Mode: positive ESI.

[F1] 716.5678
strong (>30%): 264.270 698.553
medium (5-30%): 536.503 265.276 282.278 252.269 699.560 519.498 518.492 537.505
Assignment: C40H78NO9+; most likely C40H77NO9 as [M+H]+. No structure assigned. Class: Sphingolipids. tR 739 s.

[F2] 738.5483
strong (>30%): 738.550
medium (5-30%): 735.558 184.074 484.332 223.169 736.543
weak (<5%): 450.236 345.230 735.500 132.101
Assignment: Assigned ions: 223.169 C14H23O2+, 184.074 C5H15NO4P+, 132.101 C6H14NO2+. Lipid: PC O-34:5 (C42H76NO7P, [M+H]+). tR 741 s.

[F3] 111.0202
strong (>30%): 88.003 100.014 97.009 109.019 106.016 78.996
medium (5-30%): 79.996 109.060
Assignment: No confident match or formula. tR 725 s.

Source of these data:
Sample origin: Mus musculus
Acquired on: maXis
Preparation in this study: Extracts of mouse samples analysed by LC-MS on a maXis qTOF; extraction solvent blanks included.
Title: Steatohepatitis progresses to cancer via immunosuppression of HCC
Keywords: HCC, NAFLD, NASH
